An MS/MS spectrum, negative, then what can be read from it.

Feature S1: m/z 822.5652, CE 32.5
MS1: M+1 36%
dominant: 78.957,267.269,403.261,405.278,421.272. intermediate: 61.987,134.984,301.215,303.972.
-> Composition C46H81NO9P-; not identified further. Likely class: Glycerophospholipids. Retention 190 s.

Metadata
Sample origin: Homo sapiens
Acquired on: Thermo Q Exactive Orbitrap
Extract: methanol
Clinical group: healthy control
Material: whole blood
Method: reversed-phase C18, negative mode
This injection: sample source: Whole blood; disease state: Healthy control
Project: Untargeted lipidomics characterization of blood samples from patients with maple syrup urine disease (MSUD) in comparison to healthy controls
